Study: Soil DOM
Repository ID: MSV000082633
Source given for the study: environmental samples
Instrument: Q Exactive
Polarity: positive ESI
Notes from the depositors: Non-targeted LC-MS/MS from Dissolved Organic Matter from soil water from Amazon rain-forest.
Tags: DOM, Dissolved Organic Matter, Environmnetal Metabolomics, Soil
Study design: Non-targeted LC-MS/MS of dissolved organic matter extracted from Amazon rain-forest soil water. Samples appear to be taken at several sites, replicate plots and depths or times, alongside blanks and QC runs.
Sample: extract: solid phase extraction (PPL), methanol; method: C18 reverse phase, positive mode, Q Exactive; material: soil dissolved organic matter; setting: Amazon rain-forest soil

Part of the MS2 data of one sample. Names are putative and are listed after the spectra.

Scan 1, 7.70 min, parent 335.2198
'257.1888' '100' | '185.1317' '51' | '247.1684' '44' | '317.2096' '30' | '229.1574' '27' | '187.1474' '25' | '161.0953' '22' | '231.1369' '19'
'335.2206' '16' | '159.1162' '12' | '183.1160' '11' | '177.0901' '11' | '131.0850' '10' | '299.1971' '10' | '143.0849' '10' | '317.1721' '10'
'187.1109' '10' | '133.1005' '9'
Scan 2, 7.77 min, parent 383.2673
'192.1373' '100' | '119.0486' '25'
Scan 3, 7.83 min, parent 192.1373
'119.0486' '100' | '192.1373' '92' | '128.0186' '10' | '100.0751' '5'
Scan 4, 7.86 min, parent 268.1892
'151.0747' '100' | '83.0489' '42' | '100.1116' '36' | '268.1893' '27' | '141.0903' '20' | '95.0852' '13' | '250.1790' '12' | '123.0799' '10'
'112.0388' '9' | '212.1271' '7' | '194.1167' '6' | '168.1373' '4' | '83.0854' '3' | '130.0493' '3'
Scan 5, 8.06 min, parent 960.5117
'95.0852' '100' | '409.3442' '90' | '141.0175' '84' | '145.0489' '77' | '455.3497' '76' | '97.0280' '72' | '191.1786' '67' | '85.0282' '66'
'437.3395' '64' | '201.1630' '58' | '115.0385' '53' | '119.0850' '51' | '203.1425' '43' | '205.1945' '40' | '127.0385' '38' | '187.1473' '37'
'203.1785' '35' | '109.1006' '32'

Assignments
1 (335.2198): Composition C20H31O4+; not identified further. Estimated probability 1.00.
Annotated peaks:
335.2206 C20H31O4+ precursor
317.2096 C20H29O3+ (H2O lost)
257.1888 C18H25O+ (C2H6O3 lost)
247.1684 C16H23O2+ (C4H8O2 lost)
231.1369 C15H19O2+ (C5H12O2 lost)
229.1574 C16H21O+ (C4H10O3 lost)
187.1474 C14H19+ (C6H12O4 lost)
187.1109 C13H15O+ (C7H16O3 lost)
185.1317 C14H17+ (C6H14O4 lost)
183.1160 C14H15+ (C6H16O4 lost)
177.0901 C11H13O2+ (C9H18O2 lost)
161.0953 C11H13O+ (C9H18O3 lost)
159.1162 C12H15+ (C8H16O4 lost)
143.0849 C11H11+ (C9H20O4 lost)
133.1005 C10H13+
131.0850 C10H11+
2 (383.2673): Composition C24H35N2O2+; not identified further. Estimated probability 0.97.
Annotated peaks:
192.1373 C12H18NO+ (C12H17NO lost)
119.0486 C8H7O+
3 (192.1373): Composition C12H18NO+; not identified further. Likely class: Benzene and substituted derivatives. Estimated probability 1.00.
Annotated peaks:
192.1373 C12H18NO+ precursor
119.0486 C8H7O+ (C4H11N lost)
100.0751 C5H10NO+ (C7H8 lost)
4 (268.1892): Composition C15H26NO3+; not identified further. Estimated probability 0.99.
Annotated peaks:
268.1893 C15H26NO3+ precursor
250.1790 C15H24NO2+ (H2O lost)
212.1271 C11H18NO3+ (C4H8 lost)
194.1167 C11H16NO2+ (C4H10O lost)
151.0747 C9H11O2+ (C6H15NO lost)
141.0903 C8H13O2+ (C7H13NO lost)
123.0799 C8H11O+ (C7H15NO2 lost)
112.0388 C5H6NO2+ (C10H20O lost)
100.1116 C6H14N+ (C9H12O3 lost)
95.0852 C7H11+ (C8H15NO3 lost)
83.0489 C5H7O+ (C10H19NO2 lost)
5 (960.5117): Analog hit: a known compound | CC1(C)CCC2(C(=O)OC3OC(CO)C(O)C(O)C3O)C(O)CC3(C)C(=CCC4C5(C)CCC(OC6OC(C(=O)O)C(OC7OCC(O)C(O)C7O)C(OC7OCC(O)(CO)C7O)C6O)C(C)(C)C5CCC43C)C2C1 | [M+NH4]+ | delta -132.0423 | -C5H8O4. 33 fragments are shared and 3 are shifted. So [M+NH4]+ of C47H74O19. Treat the relationship as a lead only.
Annotated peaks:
455.3497 C30H47O3+
437.3395 C30H45O2+
409.3442 C29H45O+
205.1945 C15H25+
203.1785 C15H23+
203.1425 C14H19O+
201.1630 C15H21+
191.1786 C14H23+
187.1473 C14H19+
119.0850 C9H11+
115.0385 C5H7O3+
109.1006 C8H13+
97.0280 C5H5O2+
95.0852 C7H11+
